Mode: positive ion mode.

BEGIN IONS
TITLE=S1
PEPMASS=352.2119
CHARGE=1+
317.1747 100 C19H25O4+ (loss of H2O + NH3)
112.1122 99
335.1855 95 C19H27O5+ (loss of NH3)
271.1693 44 C18H23O2+ (loss of CH7NO3)
335.1484 44
289.1796 40 C18H25O3+ (loss of CH5NO2)
317.1381 37
299.1643 35 C19H23O3+ (loss of 2 H2O + NH3)
117.0547 28 C5H9O3+
289.1436 25 C17H21O4+ (loss of C2H9NO)
257.1536 25 C17H21O2+ (loss of C2H9NO3)
303.1593 24 C18H23O4+ (loss of CH7NO)
183.1378 19 C11H19O2+
85.0649 19 C5H9O+
275.1645 18 C17H23O3+ (loss of C2H7NO2)
121.1012 17
243.1383 17 C16H19O2+
285.1487 16 C18H21O3+ (loss of CH9NO2)
229.1229 16
271.1334 16 C17H19O3+ (loss of C2H11NO2)
119.0857 16 C9H11+
159.1171 15 C12H15+
145.1012 15
173.1326 14 C13H17+
257.1174 14 C16H17O3+ (loss of C3H13NO2)
133.1012 14
171.1170 14 C13H15+
303.1230 14
352.2155 14 C19H30NO5+ (precursor)
157.1015 14 C12H13+
107.0857 14 C8H11+
239.1441 14 C17H19O+
253.1589 14 C18H21O+ (loss of CH9NO4)
185.1326 13 C14H17+
93.0699 13 C7H9+
215.1073 13
END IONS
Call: Ion formula C19H30NO5+; adduct and structure open. Retention 7.9 min.

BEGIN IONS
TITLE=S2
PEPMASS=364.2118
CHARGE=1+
347.1856 100 C20H27O5+ (loss of NH3)
329.1751 89 C20H25O4+ (loss of H2O + NH3)
301.1798 43 C19H25O3+ (loss of CH5NO2)
283.1693 41 C19H23O2+ (loss of CH7NO3)
347.1491 32
329.1397 31
311.1646 28 C20H23O3+ (loss of 2 H2O + NH3)
269.1537 21 C18H21O2+ (loss of C2H9NO3)
301.1437 20 C18H21O4+ (loss of C2H9NO)
107.0857 18 C8H11+
364.2132 18 C20H30NO5+ (precursor)
287.1640 16 C18H23O3+ (loss of C2H7NO2)
95.0856 14 C7H11+
157.1012 13 C12H13+
227.1077 13
315.1591 13 C19H23O4+ (loss of CH7NO)
255.1744 12 C18H23O+
119.0855 12 C9H11+
133.1015 12
135.0807 12 C9H11O+
173.0961 12 C12H13O+
185.1319 12 C14H17+
109.0650 12 C7H9O+
255.1389 12 C17H19O2+
145.1015 12
81.0701 12 C6H9+
241.1591 11 C17H21O+
147.0807 11 C10H11O+
297.1491 11 C19H21O3+ (loss of CH9NO2)
269.1180 11 C17H17O3+ (loss of C3H13NO2)
231.1380 11 C15H19O2+
199.1122 10 C14H15O+
161.0962 10 C11H13O+
283.1333 10 C18H19O3+ (loss of C2H11NO2)
131.0857 10 C10H11+
121.1011 10
END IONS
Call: Likely formula C20H26O5 ([M+NH4]+, ion C20H30NO5+). Retention 7.9 min.

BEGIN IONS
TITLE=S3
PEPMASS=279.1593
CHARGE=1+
261.1487 100 C16H21O3+ (loss of H2O)
279.1591 94 C16H23O4+ (precursor)
219.1380 45 C14H19O2+ (loss of C2H4O2)
233.1538 37 C15H21O2+ (loss of CH2O2)
149.0236 33
173.1326 28
201.1274 27 C14H17O+ (loss of C2H6O3)
243.1382 26 C16H19O2+ (loss of 2 H2O)
262.1528 24
159.1169 23 C12H15+
215.1433 22 C15H19O+ (loss of CH2O2 + H2O)
145.1012 20
177.0909 20 C11H13O2+
119.0856 20 C9H11+
191.1432 19 C13H19O+ (loss of C3H4O3)
205.0862 19 C12H13O3+ (loss of C4H10O)
133.1013 18
107.0856 18 C8H11+
149.0962 17 C10H13O+
131.0856 17 C10H11+
219.1027 17 C13H15O3+ (loss of C3H8O)
121.1011 16
247.1338 16
105.0699 16 C8H9+
93.0700 15 C7H9+
173.0962 15 C12H13O+
109.0648 15 C7H9O+
159.0806 15 C11H11O+
109.1012 14 C8H13+
187.1120 14 C13H15O+ (loss of C3H8O3)
95.0856 14 C7H11+
205.1219 14 C13H17O2+ (loss of C3H6O2)
247.0951 14
161.0966 13 C11H13O+
175.1120 13 C12H15O+
81.0702 12 C6H9+
END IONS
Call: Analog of parthenolide (C=C1C(=O)OC2C1CCC(C)=CCCC1(C)OC21); mass difference +30.0106, +CH2O. Formula C16H22O4, [M+H]+. The formula is firmer than the structure. Retention 7.9 min.

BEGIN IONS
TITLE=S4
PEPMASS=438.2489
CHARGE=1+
403.2121 100 C23H31O6+ (loss of H2O + NH3)
385.2018 65 C23H29O5+ (loss of 2 H2O + NH3)
421.1758 51
357.2062 51 C22H29O4+ (loss of CH7NO3)
403.1719 49
375.1754 46
107.0856 42 C8H11+
389.1546 41
357.1690 40 C21H25O5+ (loss of C2H11NO2)
375.2228 39
133.1013 38
421.2346 37
119.0855 37 C9H11+
343.1533 36 C20H23O5+ (loss of C3H13NO2)
95.0856 36 C7H11+
343.1911 34 C21H27O4+ (loss of C2H9NO3)
297.1485 33
121.1013 33
329.1748 33 C20H25O4+
81.0700 32 C6H9+
135.0807 32 C9H11O+
325.1805 31 C21H25O3+
109.1013 31 C8H13+
269.1538 30
371.1893 30
93.0700 30 C7H9+
171.1173 29 C13H15+
109.0647 29 C7H9O+
361.1624 29
159.1170 29 C12H15+
123.0806 28 C8H11O+
389.2044 28
187.1118 28 C13H15O+
339.1960 28 C22H27O3+ (loss of CH9NO4)
95.0493 27 C6H7O+
371.1474 27
END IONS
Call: Likely formula C23H32O7 ([M+NH4]+, ion C23H36NO7+). Retention 8.0 min.

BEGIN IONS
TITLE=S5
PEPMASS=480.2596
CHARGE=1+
99.0442 100 C5H7O2+
81.0701 17 C6H9+
445.2257 15
99.0805 13 C6H11O+
259.1546 10 C13H23O5+
463.2392 10
135.0806 10 C9H11O+
107.0856 9 C8H11+
427.2110 9 C25H31O6+ (loss of 2 H2O + NH3)
119.0858 9 C9H11+
95.0493 9 C6H7O+
121.1012 8
123.0804 8 C8H11O+
109.1015 7 C8H13+
95.0856 7 C7H11+
89.0599 7 C4H9O2+
109.0649 7 C7H9O+
133.1014 7
399.2197 7
175.1119 7 C12H15O+
357.1961 7
145.1011 7
137.0963 7 C9H13O+
93.0700 6 C7H9+
161.0964 6 C11H13O+
417.2343 6
147.1170 6 C11H15+
215.1278 6 C11H19O4+
431.2143 6
367.1909 6 C23H27O4+
149.0964 6 C10H13O+
385.2040 6
381.2060 6 C24H29O4+ (loss of CH9NO4)
187.1328 6 C10H19O3+
121.0650 6 C8H9O+
171.1169 6 C13H15+
END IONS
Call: Likely formula C25H34O8 ([M+NH4]+, ion C25H38NO8+). Retention 8.0 min.

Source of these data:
Source given for the study: Ocean Environmental Samples
Acquired on: Q Exactive
Method: Q Exactive
Project: 220420 CCEP2107Colimitation EnvMetabOrbi
Keywords: Ocean
